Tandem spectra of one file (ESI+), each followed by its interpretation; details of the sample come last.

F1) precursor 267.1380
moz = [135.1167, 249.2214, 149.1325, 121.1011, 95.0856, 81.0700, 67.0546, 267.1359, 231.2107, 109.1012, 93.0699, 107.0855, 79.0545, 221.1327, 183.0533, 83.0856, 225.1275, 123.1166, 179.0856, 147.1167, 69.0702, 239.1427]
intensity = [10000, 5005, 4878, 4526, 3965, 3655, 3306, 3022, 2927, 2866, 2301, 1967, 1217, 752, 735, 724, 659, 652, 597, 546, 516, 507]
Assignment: Composition C18H19O2+; not identified further. Confidence 0.99. Retention time: 3.0 min.
Peak assignments: 67.0546: C5H7+ | 69.0702: C5H9+ (C13H10O2 lost) | 79.0545: C6H7+ (C12H12O2 lost) | 81.0700: C6H9+ (C12H10O2 lost) | 83.0856: C6H11+ (C12H8O2 lost) | 93.0699: C7H9+ (C11H10O2 lost) | 95.0856: C7H11+ (C11H8O2 lost) | 107.0855: C8H11+ (C10H8O2 lost) | 109.1012: C8H13+ (C10H6O2 lost) | 179.0856: C14H11+ (C4H8O2 lost) | 221.1327: C17H17+ (CH2O2 lost) | 225.1275: C16H17O+ (C2H2O lost) | 239.1427: C17H19O+ (CO lost) | 267.1359: C18H19O2+ (precursor)

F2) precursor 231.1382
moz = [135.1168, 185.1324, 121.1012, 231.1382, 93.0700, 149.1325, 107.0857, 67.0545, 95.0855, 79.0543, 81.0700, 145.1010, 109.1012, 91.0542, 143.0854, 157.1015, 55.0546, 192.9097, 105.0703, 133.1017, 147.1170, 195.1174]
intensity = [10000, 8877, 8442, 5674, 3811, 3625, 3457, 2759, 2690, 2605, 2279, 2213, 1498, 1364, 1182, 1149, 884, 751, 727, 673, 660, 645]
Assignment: Composition C15H19O2+; not identified further. Confidence 1.00. Retention time: 3.1 min.
Peak assignments: 55.0546: C4H7+ (C11H12O2 lost) | 67.0545: C5H7+ (C10H12O2 lost) | 79.0543: C6H7+ (C9H12O2 lost) | 81.0700: C6H9+ (C9H10O2 lost) | 91.0542: C7H7+ (C8H12O2 lost) | 93.0700: C7H9+ (C8H10O2 lost) | 95.0855: C7H11+ (C8H8O2 lost) | 105.0703: C8H9+ (C7H10O2 lost) | 107.0857: C8H11+ (C7H8O2 lost) | 109.1012: C8H13+ (C7H6O2 lost) | 143.0854: C11H11+ (C4H8O2 lost) | 145.1010: C11H13+ (C4H6O2 lost) | 149.1325: C11H17+ (C4H2O2 lost) | 157.1015: C12H13+ (C3H6O2 lost) | 185.1324: C14H17+ (CH2O2 lost) | 195.1174: C15H15+ (2 H2O lost) | 231.1382: C15H19O2+ (precursor)
Candidates for C15H20O3 [M+H-H2O]+, with the chance of each: parthenolide, C=C1C(=O)OC2C1CCC(C)=CCCC1(C)OC21, p=12% | none of these, p=88%

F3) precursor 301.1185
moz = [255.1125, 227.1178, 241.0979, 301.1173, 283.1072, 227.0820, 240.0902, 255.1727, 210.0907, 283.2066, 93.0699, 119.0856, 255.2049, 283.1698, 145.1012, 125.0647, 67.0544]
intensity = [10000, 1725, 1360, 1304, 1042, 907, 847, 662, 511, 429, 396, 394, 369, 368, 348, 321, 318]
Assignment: Ion C16H17N2O4+, likely [M+H]+ of C16H16N2O4; structure open. Confidence 0.83. Retention time: 3.3 min.
Peak assignments: 210.0907: C14H12NO+ (C2H5NO3 lost) | 227.0820: C13H11N2O2+ (C3H6O2 lost) | 227.1178: C14H15N2O+ (C2H2O3 lost) | 241.0979: C14H13N2O2+ (C2H4O2 lost) | 255.1125: C15H15N2O2+ (CH2O2 lost) | 283.1072: C16H15N2O3+ (H2O lost) | 301.1173: C16H17N2O4+ (precursor)
Candidates for C16H16N2O4 [M+H]+, with the chance of each: C=CC1=C(C)C(=CC2=C(C)C(=CCC(=O)O)C(=O)N2)NC1=O (in silico), p=5% | C=CC1=C(C)C(=O)NC1=CC1=C(C)C(=CCC(=O)O)C(=O)N1 (in silico), p=5% | none of these, p=90%

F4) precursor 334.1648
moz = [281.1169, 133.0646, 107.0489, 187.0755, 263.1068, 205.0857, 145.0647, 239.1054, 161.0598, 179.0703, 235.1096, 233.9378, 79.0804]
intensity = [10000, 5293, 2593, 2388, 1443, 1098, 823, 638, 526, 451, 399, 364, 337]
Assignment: Composition C18H24NO5+; not identified further. Confidence 1.00. Retention time: 3.3 min.
Peak assignments: 107.0489: C7H7O+ | 133.0646: C9H9O+ | 145.0647: C10H9O+ (C8H15NO4 lost) | 161.0598: C10H9O2+ (C8H15NO3 lost) | 179.0703: C10H11O3+ (C8H13NO2 lost) | 187.0755: C12H11O2+ (C6H13NO3 lost) | 205.0857: C12H13O3+ (C6H11NO2 lost) | 263.1068: C18H15O2+ (H9NO3 lost) | 281.1169: C18H17O3+ (2 H2O + NH3 lost)

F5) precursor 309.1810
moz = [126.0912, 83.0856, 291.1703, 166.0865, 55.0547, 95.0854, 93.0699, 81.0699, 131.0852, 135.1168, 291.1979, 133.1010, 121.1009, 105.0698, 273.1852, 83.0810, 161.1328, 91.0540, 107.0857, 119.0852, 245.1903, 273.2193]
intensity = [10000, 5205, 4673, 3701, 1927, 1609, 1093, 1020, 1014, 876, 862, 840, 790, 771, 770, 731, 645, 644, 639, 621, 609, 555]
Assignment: Ion C16H25N2O4+, likely [M+H]+ of C16H24N2O4; structure open. Confidence 0.76. Retention time: 3.3 min.
Peak assignments: 55.0547: C4H7+ | 81.0699: C6H9+ | 83.0856: C6H11+ | 91.0540: C7H7+ | 93.0699: C7H9+ | 95.0854: C7H11+ | 105.0698: C8H9+ | 107.0857: C8H11+ | 119.0852: C9H11+ (C7H14N2O4 lost) | 126.0912: C7H12NO+ (C9H13NO3 lost) | 131.0852: C10H11+ (C6H14N2O4 lost) | 161.1328: C12H17+ (C4H8N2O4 lost) | 166.0865: C9H12NO2+ (C7H13NO2 lost) | 291.1703: C16H23N2O3+ (H2O lost)

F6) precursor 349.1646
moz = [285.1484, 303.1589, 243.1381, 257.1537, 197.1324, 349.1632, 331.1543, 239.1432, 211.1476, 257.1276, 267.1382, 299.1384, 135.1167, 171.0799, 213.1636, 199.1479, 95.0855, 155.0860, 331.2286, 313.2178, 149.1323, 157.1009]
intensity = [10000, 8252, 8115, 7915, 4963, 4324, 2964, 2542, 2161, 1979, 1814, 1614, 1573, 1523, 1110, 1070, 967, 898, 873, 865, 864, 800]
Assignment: Ion C19H25O6+, likely [M+H]+ of C19H24O6; structure open. Confidence 0.88. Retention time: 3.4 min.
Peak assignments: 95.0855: C7H11+ | 149.1323: C11H17+ | 155.0860: C12H11+ (C7H14O6 lost) | 157.1009: C12H13+ (C7H12O6 lost) | 171.0799: C12H11O+ (C7H14O5 lost) | 197.1324: C15H17+ (C4H8O6 lost) | 199.1479: C15H19+ (C4H6O6 lost) | 211.1476: C16H19+ (C3H6O6 lost) | 213.1636: C16H21+ (C3H4O6 lost) | 239.1432: C17H19O+ (C2H6O5 lost) | 243.1381: C16H19O2+ (C3H6O4 lost) | 257.1537: C17H21O2+ (C2H4O4 lost) | 267.1382: C18H19O2+ (CH6O4 lost) | 285.1484: C18H21O3+ (CH2O2 + H2O lost) | 303.1589: C18H23O4+ (CH2O2 lost) | 331.1543: C19H23O5+ (H2O lost) | 349.1632: C19H25O6+ (precursor)

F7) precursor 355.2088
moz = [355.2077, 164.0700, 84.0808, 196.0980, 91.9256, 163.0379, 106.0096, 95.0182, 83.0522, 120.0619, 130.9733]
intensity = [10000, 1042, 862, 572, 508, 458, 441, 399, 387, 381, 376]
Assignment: Unknown. Retention time: 3.4 min.

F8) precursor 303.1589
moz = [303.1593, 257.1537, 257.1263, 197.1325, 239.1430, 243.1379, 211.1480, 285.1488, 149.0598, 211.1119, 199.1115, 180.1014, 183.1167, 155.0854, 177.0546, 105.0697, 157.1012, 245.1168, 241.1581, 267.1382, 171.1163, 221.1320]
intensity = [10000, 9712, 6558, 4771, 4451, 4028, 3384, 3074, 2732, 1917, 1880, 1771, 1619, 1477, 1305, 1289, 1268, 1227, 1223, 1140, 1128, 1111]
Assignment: Composition C18H23O4+; not identified further. Confidence 1.00. Retention time: 3.4 min.
Peak assignments: 105.0697: C8H9+ (C10H14O4 lost) | 149.0598: C9H9O2+ (C9H14O2 lost) | 155.0854: C12H11+ (C6H12O4 lost) | 157.1012: C12H13+ (C6H10O4 lost) | 171.1163: C13H15+ (C5H8O4 lost) | 177.0546: C10H9O3+ (C8H14O lost) | 183.1167: C14H15+ (C4H8O4 lost) | 197.1325: C15H17+ (C3H6O4 lost) | 199.1115: C14H15O+ (C4H8O3 lost) | 211.1119: C15H15O+ (C3H8O3 lost) | 211.1480: C16H19+ (C2H4O4 lost) | 221.1320: C17H17+ (CH6O4 lost) | 239.1430: C17H19O+ (CH2O2 + H2O lost) | 241.1581: C17H21O+ (CH2O3 lost) | 243.1379: C16H19O2+ (C2H4O2 lost) | 245.1168: C15H17O3+ (C3H6O lost) | 257.1537: C17H21O2+ (CH2O2 lost) | 267.1382: C18H19O2+ (2 H2O lost) | 285.1488: C18H21O3+ (H2O lost) | 303.1593: C18H23O4+ (precursor)
Candidates for C18H22O4 [M+H]+, with the chance of each: CC12CCCC1=C1OC(=O)C3CC(=O)C4OC4C3(C)C1CC2, p=5% | CCC1OC(=O)C=C2C1=CC1OC(=O)C3(C)CCCC2(C)C13 (in silico), p=5% | none of these, p=90%

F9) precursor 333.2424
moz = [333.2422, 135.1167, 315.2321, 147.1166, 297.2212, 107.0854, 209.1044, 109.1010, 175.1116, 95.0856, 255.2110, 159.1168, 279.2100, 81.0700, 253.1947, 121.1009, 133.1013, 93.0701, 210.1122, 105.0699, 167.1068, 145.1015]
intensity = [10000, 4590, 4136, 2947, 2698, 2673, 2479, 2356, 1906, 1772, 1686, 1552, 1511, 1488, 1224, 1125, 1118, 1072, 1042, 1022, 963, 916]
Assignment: Formula C21H32O3, ion [M+H]+. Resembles Alfaxalone (CC(=O)C1CCC2C3CCC4CC(O)CCC4(C)C3C(=O)CC12C) but not peak for peak; possibly an isomer. Compound class: Lipids and lipid-like molecules / Steroids and steroid derivatives. Retention time: 3.5 min.
Peak assignments: 81.0700: C6H9+ | 93.0701: C7H9+ | 95.0856: C7H11+ | 105.0699: C8H9+ | 107.0854: C8H11+ | 109.1010: C8H13+ | 145.1015: C11H13+ (C10H20O3 lost) | 159.1168: C12H15+ (C9H18O3 lost) | 255.2110: C19H27+ (C2H6O3 lost) | 279.2100: C21H27+ (3 H2O lost) | 297.2212: C21H29O+ (2 H2O lost) | 315.2321: C21H31O2+ (H2O lost) | 333.2422: C21H33O3+ (precursor)

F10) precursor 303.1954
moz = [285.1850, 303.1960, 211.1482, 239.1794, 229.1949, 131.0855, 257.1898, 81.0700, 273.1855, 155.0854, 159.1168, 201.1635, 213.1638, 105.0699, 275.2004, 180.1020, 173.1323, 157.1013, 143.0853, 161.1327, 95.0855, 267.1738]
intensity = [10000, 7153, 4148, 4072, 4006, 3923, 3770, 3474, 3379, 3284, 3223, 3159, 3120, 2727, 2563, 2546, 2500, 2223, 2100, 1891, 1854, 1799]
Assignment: Composition C19H27O3+; not identified further. Confidence 1.00. Retention time: 3.5 min.
Peak assignments: 81.0700: C6H9+ | 95.0855: C7H11+ | 105.0699: C8H9+ (C11H18O3 lost) | 131.0855: C10H11+ (C9H16O3 lost) | 143.0853: C11H11+ (C8H16O3 lost) | 155.0854: C12H11+ (C7H16O3 lost) | 157.1013: C12H13+ (C7H14O3 lost) | 159.1168: C12H15+ (C7H12O3 lost) | 161.1327: C12H17+ (C7H10O3 lost) | 173.1323: C13H17+ (C6H10O3 lost) | 201.1635: C15H21+ (C4H6O3 lost) | 211.1482: C16H19+ (C3H8O3 lost) | 213.1638: C16H21+ (C3H6O3 lost) | 229.1949: C17H25+ (C2H2O3 lost) | 239.1794: C18H23+ (CH2O2 + H2O lost) | 257.1898: C18H25O+ (CH2O2 lost) | 267.1738: C19H23O+ (2 H2O lost) | 273.1855: C18H25O2+ (CH2O lost) | 275.2004: C18H27O2+ (CO lost) | 285.1850: C19H25O2+ (H2O lost) | 303.1960: C19H27O3+ (precursor)

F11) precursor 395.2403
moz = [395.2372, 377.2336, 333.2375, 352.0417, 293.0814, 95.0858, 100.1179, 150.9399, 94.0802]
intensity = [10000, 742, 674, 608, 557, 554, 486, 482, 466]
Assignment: Unknown. Retention time: 3.6 min.

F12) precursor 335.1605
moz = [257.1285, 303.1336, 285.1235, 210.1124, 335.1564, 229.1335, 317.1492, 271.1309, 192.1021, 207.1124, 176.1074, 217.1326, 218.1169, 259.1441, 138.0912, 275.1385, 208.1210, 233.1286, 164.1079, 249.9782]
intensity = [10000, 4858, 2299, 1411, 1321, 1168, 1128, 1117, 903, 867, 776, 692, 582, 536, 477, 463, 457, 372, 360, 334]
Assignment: Ion C17H23N2O5+, likely [M+H]+ of C17H22N2O5; structure open. Confidence 0.92. Retention time: 3.6 min.
Peak assignments: 138.0912: C8H12NO+ (C9H11NO4 lost) | 176.1074: C11H14NO+ (C6H9NO4 lost) | 192.1021: C11H14NO2+ (C6H9NO3 lost) | 207.1124: C11H15N2O2+ (C6H8O3 lost) | 210.1124: C11H16NO3+ (C6H7NO2 lost) | 217.1326: C13H17N2O+ (C4H6O4 lost) | 218.1169: C13H16NO2+ (C4H7NO3 lost) | 229.1335: C14H17N2O+ (C3H6O4 lost) | 257.1285: C15H17N2O2+ (C2H6O3 lost) | 259.1441: C15H19N2O2+ (C2H4O3 lost) | 275.1385: C15H19N2O3+ (C2H4O2 lost) | 285.1235: C16H17N2O3+ (CH6O2 lost) | 303.1336: C16H19N2O4+ (CH4O lost) | 317.1492: C17H21N2O4+ (H2O lost) | 335.1564: C17H23N2O5+ (precursor)

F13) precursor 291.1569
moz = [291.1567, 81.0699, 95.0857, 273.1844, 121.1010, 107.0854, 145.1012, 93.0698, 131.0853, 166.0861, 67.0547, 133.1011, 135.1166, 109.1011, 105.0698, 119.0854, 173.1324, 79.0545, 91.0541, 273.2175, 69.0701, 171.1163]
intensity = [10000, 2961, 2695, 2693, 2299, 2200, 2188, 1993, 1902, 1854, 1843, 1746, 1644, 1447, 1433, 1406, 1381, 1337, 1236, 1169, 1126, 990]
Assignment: Composition C15H24NaO4+; not identified further. This ion alone may not settle the call. Confidence 0.95. Retention time: 3.6 min.
Peak assignments: 67.0547: C5H7+ | 69.0701: C5H9+ | 79.0545: C6H7+ | 81.0699: C6H9+ | 91.0541: C7H7+ | 93.0698: C7H9+ (C8H15NaO4 lost) | 95.0857: C7H11+ (C8H13NaO4 lost) | 105.0698: C8H9+ (C7H15NaO4 lost) | 107.0854: C8H11+ (C7H13NaO4 lost) | 109.1011: C8H13+ (C7H11NaO4 lost) | 119.0854: C9H11+ (C6H13NaO4 lost) | 131.0853: C10H11+ (C5H13NaO4 lost) | 145.1012: C11H13+ (C4H11NaO4 lost) | 171.1163: C13H15+ (C2H9NaO4 lost) | 173.1324: C13H17+ (C2H7NaO4 lost) | 291.1567: C15H24NaO4+ (precursor)

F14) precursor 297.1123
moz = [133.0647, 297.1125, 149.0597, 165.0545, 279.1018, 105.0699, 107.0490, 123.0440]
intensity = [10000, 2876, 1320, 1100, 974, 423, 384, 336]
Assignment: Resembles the [M+H-H2O]+ spectrum of Enterolactone (O=C1OCC(Cc2cccc(O)c2)C1Cc1cccc(O)c1, m/z 281.1172); the precursor differs by +O. (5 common, 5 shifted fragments) Ion formula C18H17O4+. Probably an extra oxygen (hydroxylated or oxidized form); the site is not known. Retention time: 3.6 min.
Peak assignments: 105.0699: C8H9+ (C10H8O4 lost) | 107.0490: C7H7O+ (C11H10O3 lost) | 123.0440: C7H7O2+ (C11H10O2 lost) | 133.0647: C9H9O+ (C9H8O3 lost) | 149.0597: C9H9O2+ (C9H8O2 lost) | 165.0545: C9H9O3+ (C9H8O lost) | 279.1018: C18H15O3+ (H2O lost) | 297.1125: C18H17O4+ (precursor)

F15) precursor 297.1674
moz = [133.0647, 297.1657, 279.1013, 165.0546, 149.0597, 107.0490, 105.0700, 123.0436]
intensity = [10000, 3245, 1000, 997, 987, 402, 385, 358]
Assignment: Unknown. Retention time: 3.6 min.

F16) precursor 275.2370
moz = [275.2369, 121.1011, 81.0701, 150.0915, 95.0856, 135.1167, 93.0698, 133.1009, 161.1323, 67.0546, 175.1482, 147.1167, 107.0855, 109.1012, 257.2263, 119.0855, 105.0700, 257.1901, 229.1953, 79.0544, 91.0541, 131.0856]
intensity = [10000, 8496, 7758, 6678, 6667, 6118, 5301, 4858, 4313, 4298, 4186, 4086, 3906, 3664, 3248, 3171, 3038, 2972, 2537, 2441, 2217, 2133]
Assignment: Composition C19H31O+; not identified further. Confidence 1.00. Retention time: 3.7 min.
Peak assignments: 67.0546: C5H7+ | 79.0544: C6H7+ (C13H24O lost) | 81.0701: C6H9+ (C13H22O lost) | 91.0541: C7H7+ (C12H24O lost) | 93.0698: C7H9+ (C12H22O lost) | 95.0856: C7H11+ (C12H20O lost) | 105.0700: C8H9+ (C11H22O lost) | 107.0855: C8H11+ (C11H20O lost) | 109.1012: C8H13+ (C11H18O lost) | 119.0855: C9H11+ (C10H20O lost) | 131.0856: C10H11+ (C9H20O lost) | 161.1323: C12H17+ (C7H14O lost) | 175.1482: C13H19+ (C6H12O lost) | 229.1953: C17H25+ (C2H6O lost) | 257.2263: C19H29+ (H2O lost) | 275.2369: C19H31O+ (precursor)

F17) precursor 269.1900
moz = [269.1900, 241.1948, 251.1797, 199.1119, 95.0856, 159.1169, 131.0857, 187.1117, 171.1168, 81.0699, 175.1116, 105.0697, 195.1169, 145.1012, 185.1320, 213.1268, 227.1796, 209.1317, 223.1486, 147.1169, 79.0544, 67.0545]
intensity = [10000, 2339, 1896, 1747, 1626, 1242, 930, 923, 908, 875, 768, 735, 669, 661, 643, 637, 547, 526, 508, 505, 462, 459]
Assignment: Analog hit: 7-hydroxy-10-(hydroxymethyl)-4,8,11,15-tetramethylbicyclo[11.2.0]pentadeca-4,8,14-trien-6-one | CC1=CC(=O)C(O)C(C)=CC(CO)C(C)CC2C=C(C)C2CC1 | [M+H-2H2O]+ | delta -14.0157 | -CH2. 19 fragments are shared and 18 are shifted. Ion formula C19H25O+. The scaffold is a hypothesis. Retention time: 3.7 min.
Peak assignments: 67.0545: C5H7+ | 79.0544: C6H7+ (C13H18O lost) | 81.0699: C6H9+ (C13H16O lost) | 95.0856: C7H11+ (C12H14O lost) | 105.0697: C8H9+ (C11H16O lost) | 131.0857: C10H11+ (C9H14O lost) | 145.1012: C11H13+ (C8H12O lost) | 159.1169: C12H15+ (C7H10O lost) | 171.1168: C13H15+ (C6H10O lost) | 175.1116: C12H15O+ (C7H10 lost) | 185.1320: C14H17+ (C5H8O lost) | 187.1117: C13H15O+ (C6H10 lost) | 195.1169: C15H15+ (C4H10O lost) | 199.1119: C14H15O+ (C5H10 lost) | 209.1317: C16H17+ (C3H8O lost) | 213.1268: C15H17O+ (C4H8 lost) | 223.1486: C17H19+ (C2H6O lost) | 241.1948: C18H25+ (CO lost) | 251.1797: C19H23+ (H2O lost) | 269.1900: C19H25O+ (precursor)

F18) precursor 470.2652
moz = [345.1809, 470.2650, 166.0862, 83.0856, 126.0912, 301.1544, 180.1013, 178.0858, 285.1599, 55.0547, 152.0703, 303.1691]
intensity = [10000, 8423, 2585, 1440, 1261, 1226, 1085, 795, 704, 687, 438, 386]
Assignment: Composition C26H36N3O5+; not identified further. Possibly formed in the source. Confidence 0.90. Retention time: 3.7 min.
Peak assignments: 55.0547: C4H7+ | 83.0856: C6H11+ | 126.0912: C7H12NO+ | 152.0703: C8H10NO2+ | 166.0862: C9H12NO2+ | 178.0858: C10H12NO2+ | 180.1013: C10H14NO2+ | 285.1599: C17H21N2O2+ (C9H15NO3 lost) | 301.1544: C17H21N2O3+ (C9H15NO2 lost) | 345.1809: C19H25N2O4+ (C7H11NO lost) | 470.2650: C26H36N3O5+ (precursor)

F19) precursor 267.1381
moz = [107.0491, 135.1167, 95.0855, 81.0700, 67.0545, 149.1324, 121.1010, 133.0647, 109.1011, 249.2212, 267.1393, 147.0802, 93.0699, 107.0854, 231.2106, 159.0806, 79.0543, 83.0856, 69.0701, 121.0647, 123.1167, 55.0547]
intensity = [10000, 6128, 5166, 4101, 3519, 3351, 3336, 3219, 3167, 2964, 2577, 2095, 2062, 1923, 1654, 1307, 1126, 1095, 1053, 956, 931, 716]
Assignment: Composition C18H19O2+; not identified further. Confidence 0.97. Retention time: 3.7 min.
Peak assignments: 55.0547: C4H7+ | 67.0545: C5H7+ | 69.0701: C5H9+ (C13H10O2 lost) | 79.0543: C6H7+ (C12H12O2 lost) | 81.0700: C6H9+ (C12H10O2 lost) | 83.0856: C6H11+ (C12H8O2 lost) | 93.0699: C7H9+ (C11H10O2 lost) | 95.0855: C7H11+ (C11H8O2 lost) | 107.0491: C7H7O+ (C11H12O lost) | 107.0854: C8H11+ (C10H8O2 lost) | 109.1011: C8H13+ (C10H6O2 lost) | 121.0647: C8H9O+ (C10H10O lost) | 133.0647: C9H9O+ (C9H10O lost) | 147.0802: C10H11O+ (C8H8O lost) | 159.0806: C11H11O+ (C7H8O lost) | 267.1393: C18H19O2+ (precursor)

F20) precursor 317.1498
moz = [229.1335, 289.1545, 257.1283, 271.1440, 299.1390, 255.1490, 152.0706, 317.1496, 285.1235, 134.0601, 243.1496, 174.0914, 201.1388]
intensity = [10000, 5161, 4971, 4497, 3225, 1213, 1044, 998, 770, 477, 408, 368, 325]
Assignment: Ion C17H21N2O4+, likely [M+H]+ of C17H20N2O4; structure open. Likely class: Tetrapyrroles and derivatives. Confidence 0.86. Retention time: 3.7 min.
Peak assignments: 134.0601: C8H8NO+ (C9H13NO3 lost) | 152.0706: C8H10NO2+ (C9H11NO2 lost) | 229.1335: C14H17N2O+ (C3H4O3 lost) | 243.1496: C15H19N2O+ (C2H2O3 lost) | 255.1490: C16H19N2O+ (CH2O3 lost) | 257.1283: C15H17N2O2+ (C2H4O2 lost) | 271.1440: C16H19N2O2+ (CH2O2 lost) | 285.1235: C16H17N2O3+ (CH4O lost) | 289.1545: C16H21N2O3+ (CO lost) | 299.1390: C17H19N2O3+ (H2O lost) | 317.1496: C17H21N2O4+ (precursor)
Candidates for C17H20N2O4 [M+H]+, with the chance of each: CCC1=C(C)C(=O)NC1=Cc1[nH]c(C=O)c(CCC(=O)O)c1C (in silico), p=11% | CCC1=C(C)C(=Cc2[nH]c(C=O)c(CCC(=O)O)c2C)NC1=O (in silico), p=5% | none of these, p=84%

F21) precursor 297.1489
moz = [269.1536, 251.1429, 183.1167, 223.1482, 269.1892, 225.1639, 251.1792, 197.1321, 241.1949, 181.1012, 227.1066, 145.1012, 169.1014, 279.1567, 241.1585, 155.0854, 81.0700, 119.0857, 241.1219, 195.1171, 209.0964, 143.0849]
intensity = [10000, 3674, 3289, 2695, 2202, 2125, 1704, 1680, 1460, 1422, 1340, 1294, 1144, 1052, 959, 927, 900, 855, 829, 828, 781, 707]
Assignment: Level 3: related to the [M+H-H2O]+ ion of 11-Methyl-6-methylidene-16-oxo-15-oxapentacyclo[9.3.2.15,8.01,10.02,8]heptadecane-9-carboxylic acid, C=C1CC23CC1CCC2C12CCCC(C)(C(=O)O1)C2C3C(=O)O, with -H2 (-2.0157 Da). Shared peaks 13, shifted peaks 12. Ion formula C19H21O3+. The formula is firmer than the structure. Retention time: 3.8 min.
Peak assignments: 81.0700: C6H9+ | 119.0857: C9H11+ (C10H10O3 lost) | 143.0849: C11H11+ (C8H10O3 lost) | 145.1012: C11H13+ (C8H8O3 lost) | 155.0854: C12H11+ (C7H10O3 lost) | 169.1014: C13H13+ (C6H8O3 lost) | 181.1012: C14H13+ (C5H8O3 lost) | 183.1167: C14H15+ (C5H6O3 lost) | 195.1171: C15H15+ (C4H6O3 lost) | 197.1321: C15H17+ (C4H4O3 lost) | 209.0964: C15H13O+ (C4H8O2 lost) | 223.1482: C17H19+ (C2H2O3 lost) | 225.1639: C17H21+ (C2O3 lost) | 227.1066: C15H15O2+ (C4H6O lost) | 241.1219: C16H17O2+ (C3H4O lost) | 241.1585: C17H21O+ (C2O2 lost) | 251.1429: C18H19O+ (CH2O2 lost) | 269.1536: C18H21O2+ (CO lost)

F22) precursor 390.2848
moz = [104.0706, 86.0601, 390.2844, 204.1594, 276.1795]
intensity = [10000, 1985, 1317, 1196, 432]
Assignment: Best ion formula, uncertain: C20H40NO6+. This ion alone may not settle the call. Confidence 0.81. Retention time: 3.8 min.
Peak assignments: 86.0601: C4H8NO+ | 104.0706: C4H10NO2+ | 204.1594: C10H22NO3+ (C10H18O3 lost) | 276.1795: C13H26NO5+ (C7H14O lost) | 390.2844: C20H40NO6+ (precursor)

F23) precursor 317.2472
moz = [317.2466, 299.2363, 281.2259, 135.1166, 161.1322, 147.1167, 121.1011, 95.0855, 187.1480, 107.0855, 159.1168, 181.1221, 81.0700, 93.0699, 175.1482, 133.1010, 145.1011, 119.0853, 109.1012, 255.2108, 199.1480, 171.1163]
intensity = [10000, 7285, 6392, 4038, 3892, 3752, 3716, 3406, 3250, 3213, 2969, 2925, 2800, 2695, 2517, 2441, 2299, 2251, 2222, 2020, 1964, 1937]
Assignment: [M+H]+ of C21H32O2. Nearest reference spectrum pregnenolone, CC(=O)C1CCC2C3CC=C4CC(O)CCC4(C)C3CCC12C; the fit is partial, so an isomer is as likely. (Lipids and lipid-like molecules / Steroids and steroid derivatives). Retention time: 3.9 min.
Peak assignments: 81.0700: C6H9+ | 93.0699: C7H9+ | 95.0855: C7H11+ | 107.0855: C8H11+ | 109.1012: C8H13+ | 119.0853: C9H11+ (C12H22O2 lost) | 145.1011: C11H13+ (C10H20O2 lost) | 159.1168: C12H15+ (C9H18O2 lost) | 161.1322: C12H17+ (C9H16O2 lost) | 171.1163: C13H15+ (C8H18O2 lost) | 175.1482: C13H19+ (C8H14O2 lost) | 187.1480: C14H19+ (C7H14O2 lost) | 199.1480: C15H19+ (C6H14O2 lost) | 255.2108: C19H27+ (C2H6O2 lost) | 281.2259: C21H29+ (2 H2O lost) | 299.2363: C21H31O+ (H2O lost) | 317.2466: C21H33O2+ (precursor)

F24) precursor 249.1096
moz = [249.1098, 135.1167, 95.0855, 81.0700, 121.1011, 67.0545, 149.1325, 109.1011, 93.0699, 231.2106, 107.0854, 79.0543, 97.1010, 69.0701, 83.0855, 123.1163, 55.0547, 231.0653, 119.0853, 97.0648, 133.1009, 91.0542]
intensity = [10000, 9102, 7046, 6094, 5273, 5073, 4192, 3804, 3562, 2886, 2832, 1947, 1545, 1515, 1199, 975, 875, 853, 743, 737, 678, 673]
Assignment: Ion C12H18NaO4+, likely [M+Na]+ of C12H18O4; structure open. Confidence 0.90. Retention time: 3.9 min.
Peak assignments: 55.0547: C4H7+ (C8H11NaO4 lost) | 67.0545: C5H7+ (C7H11NaO4 lost) | 69.0701: C5H9+ (C7H9NaO4 lost) | 79.0543: C6H7+ (C6H11NaO4 lost) | 81.0700: C6H9+ (C6H9NaO4 lost) | 83.0855: C6H11+ (C6H7NaO4 lost) | 91.0542: C7H7+ (C5H11NaO4 lost) | 93.0699: C7H9+ (C5H9NaO4 lost) | 95.0855: C7H11+ (C5H7NaO4 lost) | 97.0648: C6H9O+ (C6H9NaO3 lost) | 97.1010: C7H13+ (C5H5NaO4 lost) | 107.0854: C8H11+ (C4H7NaO4 lost) | 109.1011: C8H13+ (C4H5NaO4 lost) | 119.0853: C9H11+ (C3H7NaO4 lost) | 123.1163: C9H15+ (C3H3NaO4 lost) | 249.1098: C12H18NaO4+ (precursor)

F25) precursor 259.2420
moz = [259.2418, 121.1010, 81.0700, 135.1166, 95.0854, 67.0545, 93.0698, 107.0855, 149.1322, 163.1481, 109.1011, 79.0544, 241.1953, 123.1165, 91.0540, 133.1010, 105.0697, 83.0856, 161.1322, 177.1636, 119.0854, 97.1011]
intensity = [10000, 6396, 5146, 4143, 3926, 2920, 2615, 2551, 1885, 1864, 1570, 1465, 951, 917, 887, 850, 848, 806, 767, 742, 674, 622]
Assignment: Composition C19H31+; not identified further. Confidence 1.00. Retention time: 4.0 min.
Peak assignments: 67.0545: C5H7+ (C14H24 lost) | 79.0544: C6H7+ (C13H24 lost) | 81.0700: C6H9+ (C13H22 lost) | 83.0856: C6H11+ (C13H20 lost) | 91.0540: C7H7+ (C12H24 lost) | 93.0698: C7H9+ (C12H22 lost) | 95.0854: C7H11+ (C12H20 lost) | 97.1011: C7H13+ (C12H18 lost) | 105.0697: C8H9+ (C11H22 lost) | 107.0855: C8H11+ (C11H20 lost) | 109.1011: C8H13+ (C11H18 lost) | 119.0854: C9H11+ (C10H20 lost) | 123.1165: C9H15+ (C10H16 lost) | 149.1322: C11H17+ (C8H14 lost) | 161.1322: C12H17+ (C7H14 lost) | 163.1481: C12H19+ (C7H12 lost) | 177.1636: C13H21+ (C6H10 lost) | 259.2418: C19H31+ (precursor)

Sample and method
Source given for the study: environmental samples
Mass spectrometer: Q Exactive
Method: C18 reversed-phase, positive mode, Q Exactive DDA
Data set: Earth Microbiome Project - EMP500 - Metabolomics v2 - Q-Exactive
